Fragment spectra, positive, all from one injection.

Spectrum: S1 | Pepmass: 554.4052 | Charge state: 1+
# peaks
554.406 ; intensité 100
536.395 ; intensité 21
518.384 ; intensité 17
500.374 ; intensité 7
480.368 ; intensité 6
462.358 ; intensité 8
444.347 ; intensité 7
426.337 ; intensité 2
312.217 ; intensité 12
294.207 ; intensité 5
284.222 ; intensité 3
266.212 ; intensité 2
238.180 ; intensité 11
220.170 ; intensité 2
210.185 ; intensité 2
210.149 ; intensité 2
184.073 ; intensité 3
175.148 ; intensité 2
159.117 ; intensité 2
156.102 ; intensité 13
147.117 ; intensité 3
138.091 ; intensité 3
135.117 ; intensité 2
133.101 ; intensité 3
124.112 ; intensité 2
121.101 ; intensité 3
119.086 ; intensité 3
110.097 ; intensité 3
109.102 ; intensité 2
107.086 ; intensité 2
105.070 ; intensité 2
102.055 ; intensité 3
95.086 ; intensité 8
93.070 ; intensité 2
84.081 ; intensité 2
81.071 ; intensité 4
The ion is C31H56NO7+. Observed at 8.4 min.
Peaks: 81.071 C6H9+; 84.081 C5H10N+; 93.070 C7H9+; 95.086 C7H11+; 102.055 C4H8NO2+; 105.070 C8H9+; 107.086 C8H11+; 109.102 C8H13+; 110.097 C7H12N+; 119.086 C9H11+; 124.112 C8H14N+; 135.117 C10H15+; 138.091 C8H12NO+; 147.117 C11H15+; 156.102 C8H14NO2+; 159.117 C12H15+; 175.148 C13H19+; 184.073 C9H12O4+•; 210.149 C12H20NO2+; 210.185 C13H24NO+; 220.170 C14H22NO+; 238.180 C14H24NO2+; 266.212 C16H28NO2+; 294.207 C17H28NO3+; 426.337 C28H44NO2+; 444.347 C28H46NO3+; 462.358 C28H48NO4+ loss of C3H8O3; 500.374 C31H50NO4+ loss of 3 H2O; 536.395 C31H54NO6+ loss of H2O; 554.406 C31H56NO7+ (precursor)

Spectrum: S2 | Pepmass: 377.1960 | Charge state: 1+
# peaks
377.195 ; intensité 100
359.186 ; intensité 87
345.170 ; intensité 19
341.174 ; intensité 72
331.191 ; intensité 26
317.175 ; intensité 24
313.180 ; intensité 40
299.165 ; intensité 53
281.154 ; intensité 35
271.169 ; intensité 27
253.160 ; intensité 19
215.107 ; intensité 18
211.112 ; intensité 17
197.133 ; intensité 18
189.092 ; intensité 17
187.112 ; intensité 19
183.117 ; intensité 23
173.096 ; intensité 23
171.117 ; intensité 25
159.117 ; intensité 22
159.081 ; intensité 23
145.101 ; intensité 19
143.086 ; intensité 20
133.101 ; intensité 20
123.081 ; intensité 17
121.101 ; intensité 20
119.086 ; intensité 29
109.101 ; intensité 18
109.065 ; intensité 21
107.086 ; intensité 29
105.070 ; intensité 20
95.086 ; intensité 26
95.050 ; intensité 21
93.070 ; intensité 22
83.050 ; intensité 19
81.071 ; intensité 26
C21H29O6+; most likely C21H28O6 as [M+H]+. No structure assigned. Observed at 8.4 min.
Peaks: 81.071 C6H9+; 83.050 C5H7O+; 93.070 C7H9+; 95.050 C6H7O+; 95.086 C7H11+; 105.070 C8H9+; 107.086 C8H11+; 109.065 C7H9O+; 109.101 C8H13+; 119.086 C9H11+; 123.081 C8H11O+; 143.086 C11H11+; 159.081 C11H11O+; 159.117 C12H15+; 171.117 C13H15+; 173.096 C12H13O+; 183.117 C14H15+; 187.112 C13H15O+; 189.092 C12H13O2+; 197.133 C15H17+; 211.112 C15H15O+; 215.107 C14H15O2+; 253.160 C18H21O+; 271.169 C18H23O2+; 281.154 C19H21O2+ loss of C2H8O4; 299.165 C19H23O3+ loss of C2H6O3; 313.180 C20H25O3+ loss of CH2O2 + H2O; 317.175 C19H25O4+ loss of C2H4O2; 331.191 C20H27O4+ loss of CH2O2; 345.170 C20H25O5+ loss of CH4O; 359.186 C21H27O5+ loss of H2O; 377.195 C21H29O6+ (precursor)

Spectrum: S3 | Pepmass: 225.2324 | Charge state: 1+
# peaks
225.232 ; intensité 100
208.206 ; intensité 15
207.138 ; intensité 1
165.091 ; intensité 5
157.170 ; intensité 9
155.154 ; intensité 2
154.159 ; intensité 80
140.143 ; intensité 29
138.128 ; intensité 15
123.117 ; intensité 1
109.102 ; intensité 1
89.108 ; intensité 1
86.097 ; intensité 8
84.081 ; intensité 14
C14H29N2+; most likely C14H28N2 as [M+H]+. No structure assigned. Observed at 8.4 min.
Peaks: 84.081 C5H10N+; 86.097 C5H12N+; 138.128 C9H16N+ loss of C5H13N; 140.143 C9H18N+ loss of C5H11N; 154.159 C10H20N+ loss of C4H9N; 157.170 C9H21N2+ loss of C5H8; 208.206 C14H26N+ loss of NH3; 225.232 C14H29N2+ (precursor)

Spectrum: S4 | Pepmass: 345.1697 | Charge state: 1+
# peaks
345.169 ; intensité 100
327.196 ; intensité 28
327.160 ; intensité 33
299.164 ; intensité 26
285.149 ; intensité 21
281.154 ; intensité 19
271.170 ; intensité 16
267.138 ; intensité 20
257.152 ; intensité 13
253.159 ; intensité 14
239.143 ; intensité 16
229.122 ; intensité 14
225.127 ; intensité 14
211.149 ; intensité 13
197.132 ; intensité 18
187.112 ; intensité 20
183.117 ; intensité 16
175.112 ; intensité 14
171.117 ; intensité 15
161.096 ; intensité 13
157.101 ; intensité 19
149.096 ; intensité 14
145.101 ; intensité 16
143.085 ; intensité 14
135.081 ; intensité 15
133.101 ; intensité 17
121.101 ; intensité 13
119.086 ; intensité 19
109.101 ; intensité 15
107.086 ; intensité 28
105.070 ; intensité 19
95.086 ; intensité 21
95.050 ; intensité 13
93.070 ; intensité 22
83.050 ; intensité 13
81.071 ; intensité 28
The ion is C20H25O5+. Observed at 8.5 min.
Peaks: 81.071 C6H9+; 83.050 C5H7O+; 93.070 C7H9+; 95.050 C6H7O+; 95.086 C7H11+; 105.070 C8H9+; 107.086 C8H11+; 109.101 C8H13+; 119.086 C9H11+; 135.081 C9H11O+; 143.085 C11H11+; 149.096 C10H13O+; 157.101 C12H13+; 161.096 C11H13O+; 171.117 C13H15+; 175.112 C12H15O+; 183.117 C14H15+; 187.112 C13H15O+; 197.132 C15H17+; 211.149 C16H19+; 253.159 C18H21O+ loss of C2H4O4; 267.138 C18H19O2+ loss of C2H6O3; 271.170 C18H23O2+ loss of C2H2O3; 281.154 C19H21O2+ loss of CH2O2 + H2O; 285.149 C18H21O3+ loss of C2H4O2; 299.164 C19H23O3+ loss of CH2O2; 327.160 C20H23O4+ loss of H2O; 345.169 C20H25O5+ (precursor)

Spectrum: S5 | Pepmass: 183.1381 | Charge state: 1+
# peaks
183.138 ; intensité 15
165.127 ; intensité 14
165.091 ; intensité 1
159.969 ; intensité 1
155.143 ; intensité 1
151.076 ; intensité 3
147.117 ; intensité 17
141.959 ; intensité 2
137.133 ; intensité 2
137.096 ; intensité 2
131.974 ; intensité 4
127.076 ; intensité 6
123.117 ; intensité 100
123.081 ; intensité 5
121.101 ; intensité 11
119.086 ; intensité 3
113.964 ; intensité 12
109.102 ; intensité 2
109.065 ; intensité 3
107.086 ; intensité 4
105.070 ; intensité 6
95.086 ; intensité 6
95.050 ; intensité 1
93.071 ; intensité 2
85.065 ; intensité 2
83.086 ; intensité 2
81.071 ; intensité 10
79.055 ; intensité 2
C11H19O2+; most likely C11H18O2 as [M+H]+. No structure assigned. Observed at 8.5 min.
Peaks: 81.071 C6H9+; 95.086 C7H11+ loss of C4H8O2; 105.070 C8H9+ loss of C3H10O2; 123.081 C8H11O+ loss of C3H8O; 123.117 C9H15+ loss of C2H4O2; 127.076 C7H11O2+ loss of C4H8; 147.117 C11H15+ loss of 2 H2O; 165.127 C11H17O+ loss of H2O; 183.138 C11H19O2+ (precursor)
Possible structures for C11H18O2 [M+H]+ (probability): CC1(C)CCCC2(C)OC(=O)CC12 (0.09); 6-(3-hexenyl)tetrahydro-2H-pyran-2-one, CCC=CCCC1CCCC(=O)O1 (0.07); none of these (0.84)

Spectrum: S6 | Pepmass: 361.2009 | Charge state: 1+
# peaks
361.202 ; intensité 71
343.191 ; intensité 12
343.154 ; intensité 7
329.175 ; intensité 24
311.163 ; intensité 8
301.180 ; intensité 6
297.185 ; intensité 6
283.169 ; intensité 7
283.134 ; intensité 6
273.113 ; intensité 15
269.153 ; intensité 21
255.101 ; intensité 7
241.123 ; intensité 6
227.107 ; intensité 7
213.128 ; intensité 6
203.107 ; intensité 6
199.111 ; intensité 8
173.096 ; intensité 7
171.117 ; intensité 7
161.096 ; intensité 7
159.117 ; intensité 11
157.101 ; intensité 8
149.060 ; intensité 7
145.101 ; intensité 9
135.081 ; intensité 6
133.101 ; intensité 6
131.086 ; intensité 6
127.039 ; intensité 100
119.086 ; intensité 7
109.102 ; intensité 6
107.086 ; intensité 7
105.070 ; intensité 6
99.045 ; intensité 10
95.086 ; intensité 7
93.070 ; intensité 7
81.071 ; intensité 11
The ion is C21H29O5+. Observed at 8.5 min.
Peaks: 81.071 C6H9+; 93.070 C7H9+; 95.086 C7H11+; 99.045 C5H7O2+; 105.070 C8H9+; 107.086 C8H11+; 109.102 C8H13+; 119.086 C9H11+; 127.039 C6H7O3+; 131.086 C10H11+; 135.081 C9H11O+; 149.060 C9H9O2+; 157.101 C12H13+; 159.117 C12H15+; 161.096 C11H13O+; 171.117 C13H15+; 173.096 C12H13O+; 199.111 C14H15O+; 203.107 C13H15O2+; 213.128 C15H17O+; 227.107 C15H15O2+; 241.123 C16H17O2+; 273.113 C16H17O4+ loss of C5H12O; 283.134 C18H19O3+ loss of C3H10O2; 283.169 C19H23O2+ loss of C2H6O3; 297.185 C20H25O2+ loss of CH2O2 + H2O; 301.180 C19H25O3+ loss of C2H4O2; 329.175 C20H25O4+ loss of CH4O; 343.191 C21H27O4+ loss of H2O; 361.202 C21H29O5+ (precursor)

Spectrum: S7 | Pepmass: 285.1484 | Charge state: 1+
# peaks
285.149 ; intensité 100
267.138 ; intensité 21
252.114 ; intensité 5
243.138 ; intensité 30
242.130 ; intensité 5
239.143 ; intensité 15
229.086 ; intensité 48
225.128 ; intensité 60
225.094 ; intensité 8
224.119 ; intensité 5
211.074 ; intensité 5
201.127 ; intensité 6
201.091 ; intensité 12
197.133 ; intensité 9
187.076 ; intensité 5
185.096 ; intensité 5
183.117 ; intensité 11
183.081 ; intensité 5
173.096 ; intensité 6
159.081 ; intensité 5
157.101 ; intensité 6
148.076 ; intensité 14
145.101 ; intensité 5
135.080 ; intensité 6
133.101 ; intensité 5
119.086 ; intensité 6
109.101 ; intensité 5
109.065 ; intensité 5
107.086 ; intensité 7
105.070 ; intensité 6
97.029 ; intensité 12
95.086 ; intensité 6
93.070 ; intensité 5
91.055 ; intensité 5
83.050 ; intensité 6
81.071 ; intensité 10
The ion is C18H21O3+. Observed at 8.5 min.
Peaks: 81.071 C6H9+; 83.050 C5H7O+; 91.055 C7H7+; 93.070 C7H9+; 95.086 C7H11+; 97.029 C5H5O2+; 105.070 C8H9+; 107.086 C8H11+; 109.065 C7H9O+; 109.101 C8H13+; 119.086 C9H11+; 135.080 C9H11O+; 157.101 C12H13+; 159.081 C11H11O+; 173.096 C12H13O+; 183.081 C13H11O+; 183.117 C14H15+; 185.096 C13H13O+; 187.076 C12H11O2+ loss of C6H10O; 197.133 C15H17+ loss of C3H4O3; 201.091 C13H13O2+ loss of C5H8O; 201.127 C14H17O+ loss of C4H4O2; 225.128 C16H17O+ loss of C2H4O2; 229.086 C14H13O3+ loss of C4H8; 239.143 C17H19O+ loss of CH2O2; 243.138 C16H19O2+ loss of C2H2O; 267.138 C18H19O2+ loss of H2O; 285.149 C18H21O3+ (precursor)

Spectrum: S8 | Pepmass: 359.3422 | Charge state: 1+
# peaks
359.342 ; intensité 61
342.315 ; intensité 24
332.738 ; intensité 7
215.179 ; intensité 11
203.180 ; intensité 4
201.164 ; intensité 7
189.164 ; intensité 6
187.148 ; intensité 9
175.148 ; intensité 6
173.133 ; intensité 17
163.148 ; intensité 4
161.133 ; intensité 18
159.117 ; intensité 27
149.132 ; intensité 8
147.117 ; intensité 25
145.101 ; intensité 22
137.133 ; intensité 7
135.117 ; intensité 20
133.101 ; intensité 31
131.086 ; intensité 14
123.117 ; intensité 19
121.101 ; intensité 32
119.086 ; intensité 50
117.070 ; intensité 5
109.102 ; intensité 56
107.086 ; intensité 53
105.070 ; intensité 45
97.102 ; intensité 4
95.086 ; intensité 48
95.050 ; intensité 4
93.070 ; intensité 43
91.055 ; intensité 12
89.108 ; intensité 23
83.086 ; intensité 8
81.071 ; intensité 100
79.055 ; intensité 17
C24H43N2+; most likely C24H42N2 as [M+H]+. No structure assigned. Observed at 8.7 min.
Peaks: 79.055 C6H7+; 81.071 C6H9+; 83.086 C6H11+; 89.108 C4H13N2+; 91.055 C7H7+; 93.070 C7H9+; 95.086 C7H11+; 105.070 C8H9+; 107.086 C8H11+; 109.102 C8H13+; 117.070 C9H9+; 119.086 C9H11+; 123.117 C9H15+; 131.086 C10H11+; 135.117 C10H15+; 137.133 C10H17+; 147.117 C11H15+; 149.132 C11H17+; 159.117 C12H15+; 161.133 C12H17+; 173.133 C13H17+; 175.148 C13H19+; 187.148 C14H19+; 189.164 C14H21+; 201.164 C15H21+; 203.180 C15H23+; 215.179 C16H23+; 359.342 C24H43N2+ (precursor)

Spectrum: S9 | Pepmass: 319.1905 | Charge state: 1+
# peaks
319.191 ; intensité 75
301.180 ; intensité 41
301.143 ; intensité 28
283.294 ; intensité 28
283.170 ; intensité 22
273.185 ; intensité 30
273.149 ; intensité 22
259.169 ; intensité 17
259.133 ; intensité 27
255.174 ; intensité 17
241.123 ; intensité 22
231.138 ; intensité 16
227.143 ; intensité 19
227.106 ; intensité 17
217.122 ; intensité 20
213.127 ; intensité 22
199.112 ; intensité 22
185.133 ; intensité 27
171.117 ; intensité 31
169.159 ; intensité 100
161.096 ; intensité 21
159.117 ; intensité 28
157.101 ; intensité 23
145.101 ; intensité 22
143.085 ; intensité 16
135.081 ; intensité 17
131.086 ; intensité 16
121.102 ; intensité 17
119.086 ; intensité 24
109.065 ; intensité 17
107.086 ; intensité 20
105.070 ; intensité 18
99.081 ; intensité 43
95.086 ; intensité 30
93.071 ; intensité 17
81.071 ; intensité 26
The ion is C19H27O4+. Observed at 8.7 min.
Peaks: 81.071 C6H9+; 93.071 C7H9+; 95.086 C7H11+; 99.081 C6H11O+; 105.070 C8H9+; 107.086 C8H11+; 109.065 C7H9O+; 119.086 C9H11+; 131.086 C10H11+; 135.081 C9H11O+; 143.085 C11H11+; 157.101 C12H13+; 159.117 C12H15+; 161.096 C11H13O+; 169.159 C11H21O+; 171.117 C13H15+; 185.133 C14H17+; 199.112 C14H15O+; 213.127 C15H17O+; 217.122 C14H17O2+; 227.143 C16H19O+ loss of C3H8O3; 231.138 C15H19O2+ loss of C4H8O2; 241.123 C16H17O2+ loss of C3H10O2; 259.133 C16H19O3+ loss of C3H8O; 273.149 C17H21O3+ loss of C2H6O; 273.185 C18H25O2+ loss of CH2O2; 283.170 C19H23O2+ loss of 2 H2O; 301.180 C19H25O3+ loss of H2O; 319.191 C19H27O4+ (precursor)

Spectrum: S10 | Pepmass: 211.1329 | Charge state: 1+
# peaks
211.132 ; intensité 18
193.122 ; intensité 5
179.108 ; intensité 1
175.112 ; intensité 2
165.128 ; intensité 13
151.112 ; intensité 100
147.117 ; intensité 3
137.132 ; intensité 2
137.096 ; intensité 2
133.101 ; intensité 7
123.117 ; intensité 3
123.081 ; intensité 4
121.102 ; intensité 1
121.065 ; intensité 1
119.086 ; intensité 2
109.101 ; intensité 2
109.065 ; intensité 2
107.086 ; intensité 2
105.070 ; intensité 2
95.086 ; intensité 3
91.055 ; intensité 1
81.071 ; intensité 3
C12H19O3+; most likely C12H18O3 as [M+H]+. No structure assigned. Observed at 8.7 min.
Peaks: 123.081 C8H11O+ loss of C4H8O2; 151.112 C10H15O+ loss of C2H4O2; 165.128 C11H17O+ loss of CH2O2; 193.122 C12H17O2+ loss of H2O; 211.132 C12H19O3+ (precursor)
Possible structures for C12H18O3 [M+H]+ (probability): Jasmonic acid, CCC=CCC1C(=O)CCC1CC(=O)O (0.21); CCCc1oc(CCC(=O)O)c(C)c1C (in silico) (0.09); none of these (0.70)

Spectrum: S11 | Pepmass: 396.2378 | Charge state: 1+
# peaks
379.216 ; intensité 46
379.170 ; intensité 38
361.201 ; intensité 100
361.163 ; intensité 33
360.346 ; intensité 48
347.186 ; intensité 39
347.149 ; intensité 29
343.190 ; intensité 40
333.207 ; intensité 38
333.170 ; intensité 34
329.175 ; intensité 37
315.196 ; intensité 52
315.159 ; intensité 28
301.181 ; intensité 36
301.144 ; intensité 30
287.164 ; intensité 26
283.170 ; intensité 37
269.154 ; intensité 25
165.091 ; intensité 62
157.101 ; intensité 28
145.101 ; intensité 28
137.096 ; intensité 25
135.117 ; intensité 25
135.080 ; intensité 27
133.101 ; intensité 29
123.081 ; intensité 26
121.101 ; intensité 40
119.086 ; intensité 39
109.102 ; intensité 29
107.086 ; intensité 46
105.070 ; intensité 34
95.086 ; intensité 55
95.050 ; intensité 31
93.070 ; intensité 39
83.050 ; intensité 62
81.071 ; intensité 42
C21H34NO6+; most likely C21H30O6 as [M+NH4]+. No structure assigned. Observed at 8.8 min.
Peaks: 81.071 C6H9+; 83.050 C5H7O+; 93.070 C7H9+; 95.050 C6H7O+; 95.086 C7H11+; 105.070 C8H9+; 107.086 C8H11+; 109.102 C8H13+; 119.086 C9H11+; 123.081 C8H11O+; 135.080 C9H11O+; 135.117 C10H15+; 137.096 C9H13O+; 157.101 C12H13+; 165.091 C10H13O2+; 269.154 C18H21O2+; 283.170 C19H23O2+; 287.164 C18H23O3+; 301.144 C18H21O4+ loss of C3H13NO2; 301.181 C19H25O3+ loss of C2H9NO3; 315.196 C20H27O3+ loss of CH7NO3; 333.207 C20H29O4+ loss of CH5NO2; 343.190 C21H27O4+ loss of 2 H2O + NH3; 347.186 C20H27O5+ loss of CH7NO; 361.201 C21H29O5+ loss of H2O + NH3

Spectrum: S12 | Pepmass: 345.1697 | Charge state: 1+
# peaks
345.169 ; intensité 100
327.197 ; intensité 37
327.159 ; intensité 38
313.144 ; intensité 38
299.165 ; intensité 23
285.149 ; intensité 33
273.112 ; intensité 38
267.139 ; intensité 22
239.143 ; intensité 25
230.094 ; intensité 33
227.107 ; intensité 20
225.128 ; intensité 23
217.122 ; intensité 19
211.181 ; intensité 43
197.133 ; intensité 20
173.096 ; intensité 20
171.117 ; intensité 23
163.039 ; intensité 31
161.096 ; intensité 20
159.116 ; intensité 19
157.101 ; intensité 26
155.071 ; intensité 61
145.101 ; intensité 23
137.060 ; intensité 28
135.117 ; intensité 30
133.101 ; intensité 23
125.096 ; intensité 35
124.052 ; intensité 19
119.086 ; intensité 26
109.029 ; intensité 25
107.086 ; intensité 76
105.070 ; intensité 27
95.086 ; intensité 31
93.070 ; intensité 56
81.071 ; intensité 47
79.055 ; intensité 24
The ion is C20H25O5+. Observed at 8.8 min.
Peaks: 79.055 C6H7+; 81.071 C6H9+; 93.070 C7H9+; 95.086 C7H11+; 105.070 C8H9+; 107.086 C8H11+; 109.029 C6H5O2+; 119.086 C9H11+; 124.052 C7H8O2+•; 125.096 C8H13O+; 135.117 C10H15+; 137.060 C8H9O2+; 155.071 C8H11O3+; 157.101 C12H13+; 159.116 C12H15+; 161.096 C11H13O+; 163.039 C9H7O3+; 171.117 C13H15+; 173.096 C12H13O+; 197.133 C15H17+; 217.122 C14H17O2+; 225.128 C16H17O+; 227.107 C15H15O2+; 230.094 C14H14O3+•; 239.143 C17H19O+; 267.139 C18H19O2+ loss of C2H6O3; 285.149 C18H21O3+ loss of C2H4O2; 299.165 C19H23O3+ loss of CH2O2; 313.144 C19H21O4+ loss of CH4O; 345.169 C20H25O5+ (precursor)

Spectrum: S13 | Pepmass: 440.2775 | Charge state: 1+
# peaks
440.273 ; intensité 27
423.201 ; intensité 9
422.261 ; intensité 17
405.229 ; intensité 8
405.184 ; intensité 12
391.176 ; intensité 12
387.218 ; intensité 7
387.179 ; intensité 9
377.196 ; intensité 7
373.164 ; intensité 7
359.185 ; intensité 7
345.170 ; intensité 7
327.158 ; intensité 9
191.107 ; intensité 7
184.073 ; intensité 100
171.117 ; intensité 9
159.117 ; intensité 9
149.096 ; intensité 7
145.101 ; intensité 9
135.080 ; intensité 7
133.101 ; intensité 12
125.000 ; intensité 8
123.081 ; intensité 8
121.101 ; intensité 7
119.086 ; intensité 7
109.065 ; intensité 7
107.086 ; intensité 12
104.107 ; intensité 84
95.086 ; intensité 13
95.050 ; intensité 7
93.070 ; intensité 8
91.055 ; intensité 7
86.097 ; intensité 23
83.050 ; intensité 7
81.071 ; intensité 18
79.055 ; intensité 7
LPC 12:0, C20H42NO7P, [M+H]+; lysophosphatidylcholine by its class-specific fragments. Observed at 8.8 min.
Peaks: 79.055 C6H7+; 81.071 C6H9+; 83.050 C5H7O+; 86.097 C5H12N+; 91.055 C7H7+; 93.070 C7H9+; 95.050 C6H7O+; 95.086 C7H11+; 104.107 C5H14NO+; 107.086 C8H11+; 109.065 C7H9O+; 119.086 C9H11+; 123.081 C8H11O+; 125.000 C2H6O4P+; 135.080 C9H11O+; 149.096 C10H13O+; 159.117 C12H15+; 171.117 C13H15+; 184.073 C5H15NO4P+; 191.107 C12H15O2+; 327.158 C13H28O7P+

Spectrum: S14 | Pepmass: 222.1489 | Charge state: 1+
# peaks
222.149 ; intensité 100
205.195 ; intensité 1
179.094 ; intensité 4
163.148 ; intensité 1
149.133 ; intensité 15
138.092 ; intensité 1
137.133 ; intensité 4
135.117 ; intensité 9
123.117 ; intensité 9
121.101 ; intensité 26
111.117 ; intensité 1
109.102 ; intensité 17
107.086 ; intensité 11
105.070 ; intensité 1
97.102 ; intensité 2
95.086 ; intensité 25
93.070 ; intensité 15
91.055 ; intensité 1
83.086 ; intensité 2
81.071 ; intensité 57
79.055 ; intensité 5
The ion is C13H20NO2+. Observed at 8.8 min.
Peaks: 79.055 C6H7+; 81.071 C6H9+; 93.070 C7H9+; 95.086 C7H11+; 107.086 C8H11+; 109.102 C8H13+; 123.117 C9H15+ loss of C4H5NO2; 135.117 C10H15+ loss of C3H5NO2; 137.133 C10H17+ loss of C3H3NO2; 149.133 C11H17+ loss of C2H3NO2; 222.149 C13H20NO2+ (precursor)

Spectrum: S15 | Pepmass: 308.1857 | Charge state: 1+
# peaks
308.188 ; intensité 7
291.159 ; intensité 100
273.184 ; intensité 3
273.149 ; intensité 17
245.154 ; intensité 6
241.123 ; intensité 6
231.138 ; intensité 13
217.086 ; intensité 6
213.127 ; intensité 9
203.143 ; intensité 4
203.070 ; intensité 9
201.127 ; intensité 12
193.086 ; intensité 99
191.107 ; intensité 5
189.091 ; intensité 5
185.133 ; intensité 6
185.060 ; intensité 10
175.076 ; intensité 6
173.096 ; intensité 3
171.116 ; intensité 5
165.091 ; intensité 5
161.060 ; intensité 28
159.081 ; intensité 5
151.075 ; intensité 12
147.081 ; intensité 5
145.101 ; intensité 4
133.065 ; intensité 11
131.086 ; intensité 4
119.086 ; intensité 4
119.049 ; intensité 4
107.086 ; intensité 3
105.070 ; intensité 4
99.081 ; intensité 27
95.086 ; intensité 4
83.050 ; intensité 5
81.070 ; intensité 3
The ion is C17H26NO4+. Observed at 8.9 min.
Peaks: 83.050 C5H7O+; 99.081 C6H11O+; 119.049 C8H7O+; 119.086 C9H11+; 133.065 C9H9O+; 147.081 C10H11O+; 151.075 C9H11O2+; 159.081 C11H11O+; 161.060 C10H9O2+; 165.091 C10H13O2+; 175.076 C11H11O2+; 185.133 C14H17+; 189.091 C12H13O2+; 191.107 C12H15O2+; 193.086 C11H13O3+; 201.127 C14H17O+; 213.127 C15H17O+ loss of C2H9NO3; 231.138 C15H19O2+ loss of C2H7NO2; 241.123 C16H17O2+ loss of CH9NO2; 245.154 C16H21O2+ loss of CH5NO2; 273.149 C17H21O3+ loss of H2O + NH3; 291.159 C17H23O4+ loss of NH3; 308.188 C17H26NO4+ (precursor)

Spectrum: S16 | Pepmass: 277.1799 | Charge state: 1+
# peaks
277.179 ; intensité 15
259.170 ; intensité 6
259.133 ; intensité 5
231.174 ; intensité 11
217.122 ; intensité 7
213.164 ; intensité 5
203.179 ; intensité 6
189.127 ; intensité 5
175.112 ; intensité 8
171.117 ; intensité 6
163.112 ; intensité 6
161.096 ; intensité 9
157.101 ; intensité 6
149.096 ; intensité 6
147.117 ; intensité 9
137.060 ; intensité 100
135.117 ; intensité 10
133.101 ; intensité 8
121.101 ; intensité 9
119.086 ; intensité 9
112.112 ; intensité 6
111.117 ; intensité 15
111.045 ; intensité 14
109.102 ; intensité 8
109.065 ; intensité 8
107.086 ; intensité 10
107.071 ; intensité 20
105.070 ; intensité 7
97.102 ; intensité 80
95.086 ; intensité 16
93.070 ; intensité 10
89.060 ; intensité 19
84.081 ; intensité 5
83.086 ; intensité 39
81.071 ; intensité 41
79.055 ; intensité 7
The ion is C17H25O3+. Observed at 8.9 min.
Peaks: 79.055 C6H7+; 81.071 C6H9+; 83.086 C6H11+; 93.070 C7H9+; 95.086 C7H11+; 97.102 C7H13+; 105.070 C8H9+; 107.071 C4H11O3+; 107.086 C8H11+; 109.065 C7H9O+; 109.102 C8H13+; 111.045 C6H7O2+; 111.117 C8H15+; 119.086 C9H11+; 135.117 C10H15+; 137.060 C8H9O2+; 147.117 C11H15+; 149.096 C10H13O+; 157.101 C12H13+; 161.096 C11H13O+; 163.112 C11H15O+; 171.117 C13H15+; 175.112 C12H15O+; 189.127 C13H17O+ loss of C4H8O2; 203.179 C15H23+ loss of C2H2O3; 213.164 C16H21+ loss of CH2O2 + H2O; 217.122 C14H17O2+ loss of C3H8O; 231.174 C16H23O+ loss of CH2O2; 259.170 C17H23O2+ loss of H2O; 277.179 C17H25O3+ (precursor)

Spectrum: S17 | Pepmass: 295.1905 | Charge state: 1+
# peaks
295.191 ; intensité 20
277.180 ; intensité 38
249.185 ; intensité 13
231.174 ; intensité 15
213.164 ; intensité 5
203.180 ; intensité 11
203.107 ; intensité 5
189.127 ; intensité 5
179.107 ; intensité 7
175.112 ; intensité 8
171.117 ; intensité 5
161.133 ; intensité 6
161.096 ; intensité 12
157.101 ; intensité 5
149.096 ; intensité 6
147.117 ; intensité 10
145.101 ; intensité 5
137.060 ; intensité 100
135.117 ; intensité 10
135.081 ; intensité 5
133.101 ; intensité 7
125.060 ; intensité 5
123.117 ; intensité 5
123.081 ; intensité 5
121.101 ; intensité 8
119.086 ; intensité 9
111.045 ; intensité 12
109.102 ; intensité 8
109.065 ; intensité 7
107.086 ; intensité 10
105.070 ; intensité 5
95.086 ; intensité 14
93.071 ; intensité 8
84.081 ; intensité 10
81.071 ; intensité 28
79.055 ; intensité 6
Precursor ion composition C17H27O4+; no structure assigned. Observed at 8.9 min.
Peaks: 79.055 C6H7+; 81.071 C6H9+; 93.071 C7H9+; 95.086 C7H11+; 105.070 C8H9+; 107.086 C8H11+; 109.065 C7H9O+; 109.102 C8H13+; 111.045 C6H7O2+; 119.086 C9H11+; 123.081 C8H11O+; 123.117 C9H15+; 125.060 C7H9O2+; 135.081 C9H11O+; 135.117 C10H15+; 137.060 C8H9O2+; 147.117 C11H15+; 149.096 C10H13O+; 157.101 C12H13+; 161.096 C11H13O+; 161.133 C12H17+; 175.112 C12H15O+; 179.107 C11H15O2+; 189.127 C13H17O+; 203.180 C15H23+ loss of C2H4O4; 213.164 C16H21+ loss of CH6O4; 231.174 C16H23O+ loss of CH2O2 + H2O; 249.185 C16H25O2+ loss of CH2O2; 277.180 C17H25O3+ loss of H2O; 295.191 C17H27O4+ (precursor)

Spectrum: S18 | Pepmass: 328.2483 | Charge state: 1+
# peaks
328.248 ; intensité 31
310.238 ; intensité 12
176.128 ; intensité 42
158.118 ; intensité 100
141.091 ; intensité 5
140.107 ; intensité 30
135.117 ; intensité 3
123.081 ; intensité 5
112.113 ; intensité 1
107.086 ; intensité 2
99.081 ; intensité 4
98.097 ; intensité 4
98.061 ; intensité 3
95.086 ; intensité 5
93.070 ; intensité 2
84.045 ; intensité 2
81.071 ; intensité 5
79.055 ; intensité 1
C18H33NO4, [M+H]+: CC(C)CC1NC(=O)CCCCCCCC(C)OC(=O)CC1O or an isomer (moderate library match). Observed at 8.9 min.
Peaks: 107.086 C8H11+; 112.113 C7H14N+; 123.081 C8H11O+; 135.117 C10H15+; 140.107 C8H14NO+; 158.118 C8H16NO2+; 176.128 C8H18NO3+; 310.238 C18H32NO3+ loss of H2O; 328.248 C18H34NO4+ (precursor)

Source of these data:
Source given for the study: environmental samples
Acquired on: Q Exactive
Preparation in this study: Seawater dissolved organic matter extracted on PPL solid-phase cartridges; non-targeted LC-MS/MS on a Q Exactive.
Extract: PPL solid-phase extraction
Material: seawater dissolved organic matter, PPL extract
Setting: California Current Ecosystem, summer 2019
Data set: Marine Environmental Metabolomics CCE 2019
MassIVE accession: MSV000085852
